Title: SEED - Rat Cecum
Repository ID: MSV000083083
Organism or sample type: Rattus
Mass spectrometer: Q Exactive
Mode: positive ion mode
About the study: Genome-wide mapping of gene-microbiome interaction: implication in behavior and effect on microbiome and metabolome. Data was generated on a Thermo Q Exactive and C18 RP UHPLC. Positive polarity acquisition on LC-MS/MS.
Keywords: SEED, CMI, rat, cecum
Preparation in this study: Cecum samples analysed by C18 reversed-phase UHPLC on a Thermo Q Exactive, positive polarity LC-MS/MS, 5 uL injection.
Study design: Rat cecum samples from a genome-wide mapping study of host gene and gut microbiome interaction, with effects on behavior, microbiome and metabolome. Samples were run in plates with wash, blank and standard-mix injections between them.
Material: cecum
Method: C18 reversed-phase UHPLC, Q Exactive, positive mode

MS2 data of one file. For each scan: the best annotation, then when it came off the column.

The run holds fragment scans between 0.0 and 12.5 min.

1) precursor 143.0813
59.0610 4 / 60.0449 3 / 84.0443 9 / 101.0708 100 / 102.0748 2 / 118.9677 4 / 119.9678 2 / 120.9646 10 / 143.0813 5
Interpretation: C6H11N2O2+; most likely C6H10N2O2 as [M+H]+. No structure assigned. RT 11.8 min.
Ranked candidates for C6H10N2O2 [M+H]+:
  N-[(Z)-2-acetamidoethenyl]acetamide, CC(=O)NC=CNC(C)=O, p=0.22
  CC(=O)N=C(C)NC(C)=O (in silico), p=0.09
  other, p=0.69
Peak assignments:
  84.0443 C4H6NO+ (loss of C2H5NO)
  101.0708 C4H9N2O+ (loss of C2H2O)
  143.0813 precursor

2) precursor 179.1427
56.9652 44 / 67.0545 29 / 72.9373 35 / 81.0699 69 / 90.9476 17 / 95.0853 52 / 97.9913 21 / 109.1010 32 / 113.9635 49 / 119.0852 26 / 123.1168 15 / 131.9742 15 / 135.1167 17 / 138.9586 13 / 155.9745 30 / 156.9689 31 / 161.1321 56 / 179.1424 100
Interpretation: Ion formula C12H19O+; adduct and structure open. RT 7.9 min.
Peak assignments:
  67.0545 C5H7+
  81.0699 C6H9+ (loss of C6H10O)
  95.0853 C7H11+ (loss of C5H8O)
  109.1010 C8H13+ (loss of C4H6O)
  119.0852 C9H11+ (loss of C3H8O)
  123.1168 C9H15+ (loss of C3H4O)
  135.1167 C10H15+ (loss of C2H4O)
  161.1321 C12H17+ (loss of H2O)
  179.1424 precursor

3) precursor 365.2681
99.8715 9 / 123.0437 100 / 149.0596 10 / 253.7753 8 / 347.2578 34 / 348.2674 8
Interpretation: Ion formula C22H37O4+; adduct and structure open. RT 6.6 min.
Peak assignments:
  123.0437 C7H7O2+
  149.0596 C9H9O2+
  347.2578 C22H35O3+ (loss of H2O)

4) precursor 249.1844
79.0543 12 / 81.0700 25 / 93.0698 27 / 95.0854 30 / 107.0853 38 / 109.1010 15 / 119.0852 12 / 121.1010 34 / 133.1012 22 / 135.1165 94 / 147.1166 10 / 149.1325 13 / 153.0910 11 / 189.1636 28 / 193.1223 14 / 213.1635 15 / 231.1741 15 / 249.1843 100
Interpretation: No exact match. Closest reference: FA 18:3;O ([M+H-H2O]+ 277.2162), shifted by -28.0313 (-C2H4). That gives C16H25O2+. The formula is firmer than the structure. RT 6.7 min.
Peak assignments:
  79.0543 C6H7+
  81.0700 C6H9+
  93.0698 C7H9+
  95.0854 C7H11+
  107.0853 C8H11+
  109.1010 C8H13+
  119.0852 C9H11+
  121.1010 C9H13+
  133.1012 C10H13+
  135.1165 C10H15+
  147.1166 C11H15+
  149.1325 C11H17+
  153.0910 C9H13O2+ (loss of C7H12)
  189.1636 C14H21+ (loss of C2H4O2)
  193.1223 C12H17O2+ (loss of C4H8)
  213.1635 C16H21+ (loss of 2 H2O)
  231.1741 C16H23O+ (loss of H2O)
  249.1843 precursor

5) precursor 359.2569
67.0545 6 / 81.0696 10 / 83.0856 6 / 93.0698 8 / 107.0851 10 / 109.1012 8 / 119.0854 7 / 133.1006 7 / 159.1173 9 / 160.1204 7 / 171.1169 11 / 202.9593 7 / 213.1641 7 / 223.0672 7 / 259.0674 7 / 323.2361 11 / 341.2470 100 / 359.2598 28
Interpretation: Ion formula C23H35O3+; adduct and structure open. Likely class: Steroids and steroid derivatives. RT 4.6 min.
Peak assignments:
  67.0545 C5H7+
  81.0696 C6H9+
  83.0856 C6H11+
  93.0698 C7H9+
  107.0851 C8H11+
  109.1012 C8H13+
  119.0854 C9H11+
  133.1006 C10H13+
  159.1173 C12H15+
  171.1169 C13H15+
  213.1641 C16H21+
  323.2361 C23H31O+ (loss of 2 H2O)
  341.2470 C23H33O2+ (loss of H2O)
  359.2598 precursor

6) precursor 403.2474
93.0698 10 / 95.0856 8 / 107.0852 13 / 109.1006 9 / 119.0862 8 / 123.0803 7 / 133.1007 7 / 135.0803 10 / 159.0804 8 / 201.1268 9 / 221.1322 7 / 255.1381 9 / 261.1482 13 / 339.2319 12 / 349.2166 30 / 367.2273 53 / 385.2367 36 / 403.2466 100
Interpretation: Ion formula C24H35O5+; adduct and structure open. Likely class: Steroids and steroid derivatives. RT 4.0 min.
Peak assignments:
  93.0698 C7H9+
  95.0856 C7H11+
  107.0852 C8H11+
  109.1006 C8H13+
  119.0862 C9H11+
  123.0803 C8H11O+
  133.1007 C10H13+
  135.0803 C9H11O+
  159.0804 C11H11O+
  201.1268 C14H17O+
  221.1322 C17H17+
  255.1381 C17H19O2+
  261.1482 C16H21O3+
  339.2319 C23H31O2+ (loss of CH2O2 + H2O)
  349.2166 C24H29O2+ (loss of 3 H2O)
  367.2273 C24H31O3+ (loss of 2 H2O)
  385.2367 C24H33O4+ (loss of H2O)
  403.2466 precursor

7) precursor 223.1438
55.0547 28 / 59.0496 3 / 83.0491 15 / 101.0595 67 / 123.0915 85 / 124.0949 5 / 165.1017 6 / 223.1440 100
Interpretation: Tentative composition C12H19N2O2+. RT 0.5 min.
Peak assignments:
  55.0547 C4H7+
  59.0496 C3H7O+
  83.0491 C5H7O+
  101.0595 C5H9O2+
  123.0915 C7H11N2+
  165.1017 C9H13N2O+ (loss of C3H6O)
  223.1440 precursor

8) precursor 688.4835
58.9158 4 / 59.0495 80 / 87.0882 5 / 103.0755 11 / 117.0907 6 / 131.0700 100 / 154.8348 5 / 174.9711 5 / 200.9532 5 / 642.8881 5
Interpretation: C33H70NO13+; most likely C33H66O13 as [M+NH4]+. No structure assigned. RT 5.6 min.
Ranked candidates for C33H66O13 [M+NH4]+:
  CC(O)COC(C)COC(C)COC(C)COC(C)COC(C)COC(C)COC(C)COC(C)COC(C)COC(C)C(=O)O (in silico), p=0.10
  CC(O)COC(C)COC(C)COC(C)COC(C)COC(C)COC(C)COC(C)COC(C)COC(C)COCCC(=O)O, p=0.08
  other, p=0.82
Peak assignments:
  59.0495 C3H7O+
  103.0755 C5H11O2+
  117.0907 C6H13O2+
  131.0700 C6H11O3+
  174.9711 CH3O10+
